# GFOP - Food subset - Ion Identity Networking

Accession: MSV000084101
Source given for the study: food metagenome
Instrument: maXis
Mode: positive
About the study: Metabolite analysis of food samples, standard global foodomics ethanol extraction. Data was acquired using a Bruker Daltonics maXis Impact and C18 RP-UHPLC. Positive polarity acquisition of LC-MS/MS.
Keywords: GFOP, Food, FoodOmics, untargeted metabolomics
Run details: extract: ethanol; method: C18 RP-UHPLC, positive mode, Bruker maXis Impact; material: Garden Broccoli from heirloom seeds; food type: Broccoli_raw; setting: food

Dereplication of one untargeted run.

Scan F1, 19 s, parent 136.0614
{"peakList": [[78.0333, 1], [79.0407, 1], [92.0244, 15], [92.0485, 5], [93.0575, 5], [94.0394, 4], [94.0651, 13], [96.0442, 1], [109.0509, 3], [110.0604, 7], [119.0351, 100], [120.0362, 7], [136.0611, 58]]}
The ion is C5H6N5+. Class: Imidazopyrimidines. Confidence 1.00.
Peak assignments: m/z 92.0244 C4H2N3+ (CH4N2 lost); m/z 94.0394 C4H4N3+ (CH2N2 lost); m/z 119.0351 C5H3N4+ (NH3 lost); m/z 136.0611 precursor

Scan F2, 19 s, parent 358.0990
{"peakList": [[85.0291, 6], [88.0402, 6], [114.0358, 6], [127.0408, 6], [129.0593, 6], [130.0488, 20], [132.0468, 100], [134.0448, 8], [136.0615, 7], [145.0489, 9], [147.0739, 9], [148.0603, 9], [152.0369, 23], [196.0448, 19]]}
Likely formula C12H23NO7S2 ([M+H]+, ion C12H24NO7S2+). Class: Organooxygen compounds. Confidence 0.96.
Peak assignments: m/z 85.0291 C4H5O2+; m/z 88.0402 C3H6NO2+; m/z 114.0358 C5H8NS+; m/z 130.0488 C5H8NO3+; m/z 132.0468 C5H10NOS+; m/z 134.0448 C4H8NO4+; m/z 136.0615 C4H10NO4+; m/z 145.0489 C6H9O4+; m/z 148.0603 C5H10NO4+; m/z 152.0369 C4H10NO3S+
Candidates for C12H23NO7S2 [M+H]+, with the chance of each: CS(=O)CCCCC(=NO)SC1OC(CO)C(O)C(O)C1O, p=0.25; something else, p=0.75

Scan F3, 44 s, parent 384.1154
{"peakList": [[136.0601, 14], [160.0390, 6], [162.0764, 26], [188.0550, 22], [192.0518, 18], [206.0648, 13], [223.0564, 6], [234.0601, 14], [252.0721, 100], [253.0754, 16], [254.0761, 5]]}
[M+H]+, C14H17N5O8, O=C(O)CC(Nc1ncnc2c1ncn2C1OC(CO)C(O)C1O)C(=O)O, S-N6-succinyladenosine [level 2] Stereochemistry is not determined.
Peak assignments: m/z 252.0721 C9H10N5O4+ (C5H8O4 lost)

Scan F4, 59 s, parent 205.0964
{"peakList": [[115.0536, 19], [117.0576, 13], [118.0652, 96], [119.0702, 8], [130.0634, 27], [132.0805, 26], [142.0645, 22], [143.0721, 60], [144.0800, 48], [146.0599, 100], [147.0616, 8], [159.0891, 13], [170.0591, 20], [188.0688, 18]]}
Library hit: Tryptophan; C11H12N2O2; [M+H]+; NC(Cc1c[nH]c2ccccc12)C(=O)O.
Peak assignments: m/z 115.0536 C9H7+ (C2H6N2O2 lost); m/z 118.0652 C8H8N+ (C3H5NO2 lost); m/z 130.0634 C9H8N+ indolylmethyl (quinolinium); m/z 132.0805 C9H10N+ (C2H3NO2 lost); m/z 142.0645 C10H8N+ (CH5NO2 lost); m/z 144.0800 C10H10N+ (CH3NO2 lost); m/z 146.0599 C9H8NO+ (C2H5NO lost); m/z 170.0591 C11H8NO+ (H2O + NH3 lost); m/z 188.0688 C11H10NO2+ (NH3 lost)

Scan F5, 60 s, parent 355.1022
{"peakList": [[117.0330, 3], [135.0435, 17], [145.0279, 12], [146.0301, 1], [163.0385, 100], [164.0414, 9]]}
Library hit: Chlorogenic Acid; C16H18O9; [M+H]+; O=C(C=Cc1ccc(O)c(O)c1)OC1CC(O)(C(=O)O)CC(O)C1O. The spectrum does not separate it from Cryptochlorogenic acid (O=C(C=Cc1ccc(O)c(O)c1)OC1C(O)CC(O)(C(=O)O)CC1O). Belongs to Organic oxygen compounds > Organooxygen compounds.
Peak assignments: m/z 117.0330 C8H5O+; m/z 135.0435 C8H7O2+; m/z 145.0279 C9H5O2+; m/z 163.0385 C9H7O3+ (C7H12O6 lost)

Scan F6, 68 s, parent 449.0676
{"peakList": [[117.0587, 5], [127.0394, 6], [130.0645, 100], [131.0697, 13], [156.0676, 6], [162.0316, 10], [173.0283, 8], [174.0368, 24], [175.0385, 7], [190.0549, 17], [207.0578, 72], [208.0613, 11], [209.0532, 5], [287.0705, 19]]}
[M+H]+ of Indolylmethyl glucosinolate (C16H20N2O9S2); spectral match. O=S(=O)(O)ON=C(Cc1c[nH]c2ccccc12)SC1OC(CO)C(O)C(O)C1O No standard was run, so an isomer is possible. Compound class: Organic oxygen compounds > Organooxygen compounds.
Peak assignments: m/z 127.0394 C6H7O3+; m/z 130.0645 C9H8N+ indolylmethyl (quinolinium); m/z 173.0283 C3H9O8+; m/z 174.0368 C10H8NS+; m/z 207.0578 C10H11N2OS+

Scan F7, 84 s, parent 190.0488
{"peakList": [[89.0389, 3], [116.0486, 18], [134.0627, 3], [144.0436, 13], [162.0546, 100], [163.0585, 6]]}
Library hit: Kynurenic acid; C10H7NO3; [M+H]+; O=C(O)c1cc(O)c2ccccc2n1. Alternative with the same formula: 1-oxo-1,2-dihydroisoquinoline-3-carboxylic acid (O=C(O)c1cc2ccccc2c(=O)[nH]1). Class: Organoheterocyclic compounds / Quinolines and derivatives.
Peak assignments: m/z 89.0389 C7H5+ (C3H3NO3 lost); m/z 116.0486 C8H6N+ (C2H2O3 lost); m/z 144.0436 C9H6NO+ (CH2O2 lost); m/z 162.0546 C9H8NO2+ (CO lost)

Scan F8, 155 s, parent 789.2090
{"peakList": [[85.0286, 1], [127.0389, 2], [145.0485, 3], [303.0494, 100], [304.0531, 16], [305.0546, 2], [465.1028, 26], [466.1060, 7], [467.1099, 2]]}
The ion is C33H41O22+. Class: Flavonoids. Confidence 0.99.
Peak assignments: m/z 303.0494 C15H11O7+; m/z 465.1028 C21H21O12+

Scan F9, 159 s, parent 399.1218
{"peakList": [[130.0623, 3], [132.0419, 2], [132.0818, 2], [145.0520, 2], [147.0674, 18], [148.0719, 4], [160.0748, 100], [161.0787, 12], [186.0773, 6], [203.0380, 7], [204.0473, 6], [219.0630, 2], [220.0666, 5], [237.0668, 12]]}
Likely formula C17H22N2O7S ([M+H]+, ion C17H23N2O7S+). Confidence 0.97.
Peak assignments: m/z 160.0748 C10H10NO+; m/z 186.0773 C8H12NO4+; m/z 203.0380 C8H11O4S+ (C9H12N2O3 lost); m/z 204.0473 C11H10NOS+ (C6H13NO6 lost)
Candidates for C17H22N2O7S [M+H]+, with the chance of each: COc1cccc2[nH]cc(CC(=NO)SC3OC(CO)C(O)C(O)C3O)c12, p=0.49; something else, p=0.51

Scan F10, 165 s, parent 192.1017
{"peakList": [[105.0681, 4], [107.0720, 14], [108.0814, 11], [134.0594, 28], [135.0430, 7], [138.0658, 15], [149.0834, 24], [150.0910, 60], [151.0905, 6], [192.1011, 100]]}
The ion is C11H14NO2+. Class: Pyridines and derivatives. Confidence 1.00.
Peak assignments: m/z 105.0681 C8H9+ (C3H5NO2 lost); m/z 108.0814 C7H10N+ (C4H4O2 lost); m/z 134.0594 C8H8NO+ (C3H6O lost); m/z 135.0430 C8H7O2+ (C3H7N lost); m/z 150.0910 C9H12NO+ (C2H2O lost); m/z 192.1011 precursor

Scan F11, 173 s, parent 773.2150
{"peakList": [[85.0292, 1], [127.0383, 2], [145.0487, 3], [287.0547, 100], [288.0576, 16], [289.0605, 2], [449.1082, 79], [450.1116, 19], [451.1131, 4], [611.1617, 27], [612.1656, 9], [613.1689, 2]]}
The ion is C33H41O21+. Class: Flavonoids. Confidence 1.00.
Peak assignments: m/z 287.0547 C15H11O6+; m/z 449.1082 C21H21O11+; m/z 611.1617 C27H31O16+ (C6H10O5 lost)

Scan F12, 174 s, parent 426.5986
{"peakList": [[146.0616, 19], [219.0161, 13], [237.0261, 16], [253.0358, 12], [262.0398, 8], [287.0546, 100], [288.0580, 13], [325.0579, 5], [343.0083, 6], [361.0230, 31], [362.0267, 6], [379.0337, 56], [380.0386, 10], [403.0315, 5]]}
Unknown.

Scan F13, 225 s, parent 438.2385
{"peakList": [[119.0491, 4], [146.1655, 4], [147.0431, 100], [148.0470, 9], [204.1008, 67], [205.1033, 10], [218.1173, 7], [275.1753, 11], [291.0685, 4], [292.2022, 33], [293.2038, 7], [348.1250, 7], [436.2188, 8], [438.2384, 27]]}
C25H31N3O4, [M+H]+: Dicoumaroyl Spermidine or an isomer (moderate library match). O=C(C=Cc1ccc(O)cc1)NCCCCNCCCNC(=O)C=Cc1ccc(O)cc1.
Peak assignments: m/z 119.0491 C8H7O+; m/z 146.1655 C7H20N3+; m/z 147.0431 C9H7O2+; m/z 204.1008 C12H14NO2+; m/z 275.1753 C16H23N2O2+ (C9H9NO2 lost); m/z 292.2022 C16H26N3O2+ (C9H6O2 lost); m/z 438.2384 precursor

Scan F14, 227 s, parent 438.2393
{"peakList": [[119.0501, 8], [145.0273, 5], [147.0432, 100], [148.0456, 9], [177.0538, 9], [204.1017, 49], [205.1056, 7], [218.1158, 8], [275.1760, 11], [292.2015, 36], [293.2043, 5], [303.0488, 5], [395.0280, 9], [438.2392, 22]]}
C25H31N3O4, [M+H]+: Dicoumaroyl Spermidine or an isomer (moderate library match). O=C(C=Cc1ccc(O)cc1)NCCCCNCCCNC(=O)C=Cc1ccc(O)cc1. Belongs to Benzenoids > Benzene and substituted derivatives.
Peak assignments: m/z 119.0501 C8H7O+; m/z 147.0432 C9H7O2+; m/z 204.1017 C12H14NO2+; m/z 275.1760 C16H23N2O2+ (C9H9NO2 lost); m/z 292.2015 C16H26N3O2+ (C9H6O2 lost); m/z 438.2392 precursor

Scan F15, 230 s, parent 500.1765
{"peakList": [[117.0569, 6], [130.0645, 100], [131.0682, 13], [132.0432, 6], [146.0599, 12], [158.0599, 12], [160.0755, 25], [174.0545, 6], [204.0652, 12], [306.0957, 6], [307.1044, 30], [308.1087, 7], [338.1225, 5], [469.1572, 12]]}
Likely formula C22H29NO12 ([M+H]+, ion C22H30NO12+). Confidence 0.99.
Peak assignments: m/z 130.0645 C9H8N+; m/z 132.0432 C8H6NO+; m/z 146.0599 C9H8NO+; m/z 158.0599 C10H8NO+; m/z 160.0755 C10H10NO+; m/z 174.0545 C10H8NO2+; m/z 204.0652 C11H10NO3+; m/z 306.0957 C15H16NO6+ (C7H14O6 lost); m/z 338.1225 C16H20NO7+ (C6H10O5 lost)

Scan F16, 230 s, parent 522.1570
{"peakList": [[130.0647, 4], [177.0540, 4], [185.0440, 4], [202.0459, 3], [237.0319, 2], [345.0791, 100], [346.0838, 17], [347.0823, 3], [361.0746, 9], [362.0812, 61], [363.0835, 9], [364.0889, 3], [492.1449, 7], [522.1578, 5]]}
Likely formula C22H29NO12 ([M+Na]+, ion C22H29NNaO12+). Confidence 0.95.
Peak assignments: m/z 177.0540 C10H9O3+; m/z 492.1449 C21H27NNaO11+ (CH2O lost); m/z 522.1578 precursor
Candidates for C22H29NO12 [M+Na]+, with the chance of each: COn1cc(CC2(O)C(=O)OC(C(CO)OC3OC(CO)C(O)C(O)C3O)C2O)c2ccccc21, p=0.44; COn1cc(CC2(O)C(=O)OC(C(O)COC3OC(CO)C(O)C(O)C3O)C2O)c2ccccc21 (in silico), p=0.04; something else, p=0.52

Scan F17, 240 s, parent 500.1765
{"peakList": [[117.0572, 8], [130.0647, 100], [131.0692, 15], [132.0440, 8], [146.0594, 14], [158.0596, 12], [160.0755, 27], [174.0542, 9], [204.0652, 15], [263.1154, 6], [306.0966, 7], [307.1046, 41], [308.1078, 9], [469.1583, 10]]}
Likely formula C22H29NO12 ([M+H]+, ion C22H30NO12+). Confidence 0.99.
Peak assignments: m/z 130.0647 C9H8N+; m/z 132.0440 C8H6NO+; m/z 146.0594 C9H8NO+; m/z 158.0596 C10H8NO+; m/z 160.0755 C10H10NO+; m/z 174.0542 C10H8NO2+; m/z 204.0652 C11H10NO3+; m/z 306.0966 C15H16NO6+ (C7H14O6 lost)

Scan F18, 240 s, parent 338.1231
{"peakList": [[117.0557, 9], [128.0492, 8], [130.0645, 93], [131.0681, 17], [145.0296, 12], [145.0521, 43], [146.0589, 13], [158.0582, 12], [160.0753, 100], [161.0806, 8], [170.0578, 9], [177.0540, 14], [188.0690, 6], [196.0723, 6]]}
Likely formula C16H19NO7 ([M+H]+, ion C16H20NO7+). Confidence 0.93.
Peak assignments: m/z 117.0557 C5H9O3+; m/z 128.0492 C9H6N+; m/z 130.0645 C9H8N+; m/z 145.0296 C9H5O2+ (C7H15NO5 lost); m/z 146.0589 C9H8NO+ (C7H12O6 lost); m/z 158.0582 C10H8NO+ (C6H12O6 lost); m/z 160.0753 C10H10NO+ (C6H10O6 lost); m/z 177.0540 C10H9O3+ (C6H11NO4 lost); m/z 188.0690 C11H10NO2+ (C5H10O5 lost)

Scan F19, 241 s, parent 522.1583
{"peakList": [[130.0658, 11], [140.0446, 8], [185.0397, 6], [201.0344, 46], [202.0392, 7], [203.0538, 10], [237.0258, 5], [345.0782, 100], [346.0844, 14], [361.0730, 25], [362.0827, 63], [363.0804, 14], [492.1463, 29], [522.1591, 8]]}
Likely formula C22H29NO12 ([M+Na]+, ion C22H29NNaO12+). Confidence 0.94.
Peak assignments: m/z 130.0658 C9H8N+; m/z 362.0827 C15H17NNaO8+ (C7H12O4 lost); m/z 492.1463 C21H27NNaO11+ (CH2O lost); m/z 522.1591 precursor
Candidates for C22H29NO12 [M+Na]+, with the chance of each: COn1cc(CC2(O)C(=O)OC(C(CO)OC3OC(CO)C(O)C(O)C3O)C2O)c2ccccc21, p=0.44; COn1cc(CC2(O)C(=O)OC(C(O)COC3OC(CO)C(O)C(O)C3O)C2O)c2ccccc21 (in silico), p=0.04; something else, p=0.52

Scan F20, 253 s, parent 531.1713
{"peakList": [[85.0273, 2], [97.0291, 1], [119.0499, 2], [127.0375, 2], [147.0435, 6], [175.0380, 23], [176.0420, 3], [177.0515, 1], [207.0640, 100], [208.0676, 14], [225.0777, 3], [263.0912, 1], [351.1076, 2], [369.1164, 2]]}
The ion is C23H31O14+. Class: Cinnamic acids and derivatives. Confidence 1.00.
Peak assignments: m/z 147.0435 C9H7O2+; m/z 175.0380 C10H7O3+; m/z 207.0640 C11H11O4+
